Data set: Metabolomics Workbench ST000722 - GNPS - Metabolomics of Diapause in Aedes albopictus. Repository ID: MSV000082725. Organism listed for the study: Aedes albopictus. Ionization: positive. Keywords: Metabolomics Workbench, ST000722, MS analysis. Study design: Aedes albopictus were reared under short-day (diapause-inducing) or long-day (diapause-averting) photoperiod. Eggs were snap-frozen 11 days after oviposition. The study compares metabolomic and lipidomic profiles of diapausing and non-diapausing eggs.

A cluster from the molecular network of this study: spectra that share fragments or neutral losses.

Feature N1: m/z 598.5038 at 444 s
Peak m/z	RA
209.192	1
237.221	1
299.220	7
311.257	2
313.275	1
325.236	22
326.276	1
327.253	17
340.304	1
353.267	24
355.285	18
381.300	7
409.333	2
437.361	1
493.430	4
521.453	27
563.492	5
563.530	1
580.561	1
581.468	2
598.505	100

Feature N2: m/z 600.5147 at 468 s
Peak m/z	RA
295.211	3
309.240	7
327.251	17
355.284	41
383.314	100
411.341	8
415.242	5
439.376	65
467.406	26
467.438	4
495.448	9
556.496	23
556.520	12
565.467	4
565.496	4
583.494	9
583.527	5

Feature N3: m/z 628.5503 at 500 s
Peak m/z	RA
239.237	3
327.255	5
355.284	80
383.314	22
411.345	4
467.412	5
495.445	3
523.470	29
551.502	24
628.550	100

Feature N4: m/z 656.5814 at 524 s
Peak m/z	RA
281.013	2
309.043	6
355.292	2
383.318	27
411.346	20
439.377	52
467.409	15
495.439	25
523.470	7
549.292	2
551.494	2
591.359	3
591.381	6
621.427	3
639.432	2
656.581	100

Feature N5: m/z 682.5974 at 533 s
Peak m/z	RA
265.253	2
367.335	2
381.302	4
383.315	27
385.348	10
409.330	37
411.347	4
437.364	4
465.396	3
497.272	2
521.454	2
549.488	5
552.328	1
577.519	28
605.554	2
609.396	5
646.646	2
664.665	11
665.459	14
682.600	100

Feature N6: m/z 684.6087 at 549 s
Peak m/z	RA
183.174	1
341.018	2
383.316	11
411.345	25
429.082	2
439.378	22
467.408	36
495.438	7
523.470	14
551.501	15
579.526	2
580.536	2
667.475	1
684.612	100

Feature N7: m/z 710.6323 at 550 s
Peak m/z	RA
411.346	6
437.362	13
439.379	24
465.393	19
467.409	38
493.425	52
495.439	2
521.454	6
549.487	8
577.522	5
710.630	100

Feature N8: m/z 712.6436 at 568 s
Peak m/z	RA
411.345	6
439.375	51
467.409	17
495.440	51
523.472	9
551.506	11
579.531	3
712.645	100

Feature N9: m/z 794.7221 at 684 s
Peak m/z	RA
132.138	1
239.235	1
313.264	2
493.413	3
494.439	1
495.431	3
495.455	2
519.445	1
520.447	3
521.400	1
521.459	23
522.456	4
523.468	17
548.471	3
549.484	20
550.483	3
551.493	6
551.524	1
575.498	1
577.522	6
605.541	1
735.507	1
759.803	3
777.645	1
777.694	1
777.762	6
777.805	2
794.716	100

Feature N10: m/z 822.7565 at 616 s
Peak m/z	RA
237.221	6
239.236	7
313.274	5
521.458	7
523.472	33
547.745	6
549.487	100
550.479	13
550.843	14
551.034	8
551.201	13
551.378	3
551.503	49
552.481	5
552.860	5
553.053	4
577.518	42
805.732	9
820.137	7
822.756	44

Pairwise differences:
N8 vs N4: delta m/z 56.062, +C4H8
N6 vs N4: delta m/z 28.027, +C2H4
N8 vs N3: delta m/z 84.093, +C6H12
N8 vs N7: delta m/z 2.011, +H2
N8 vs N2: delta m/z 112.129, +C8H16
N10 vs N3: delta m/z 194.206, +C14H26
N5 vs N3: delta m/z 54.047, +C4H6
N9 vs N3: delta m/z 166.172, +C12H22
N7 vs N1: delta m/z 112.128, +C8H16

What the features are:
N4: [M+NH4]+ of TG 36:0, C39H74O6 (rule-based lipid annotation). Only the total of carbons and double bonds is known.
N8: triacylglycerol; TG 40:0; C43H82O6; [M+NH4]+.
N6: triacylglycerol; TG 38:0; C41H78O6; [M+NH4]+. Only the total of carbons and double bonds is known.
N3: C37H74NO6+; most likely C37H70O6 as [M+NH4]+. No structure assigned. Likely class: Glycerolipids. Estimated probability 1.00.
N7: triacylglycerol; TG 40:1; C43H80O6; [M+NH4]+.
N2: Tentative composition C35H70NO6+.
N10: triacylglycerol; TG 48:1; C51H96O6; [M+NH4]+.
N5: Level 3: TG 38:1 | C41H76O6 | [M+NH4]+.
N9: The ion is C49H96NO6+. Likely class: Glycerolipids.
N1: [M+NH4]+ of TG 32:1, C35H64O6 (rule-based lipid annotation).
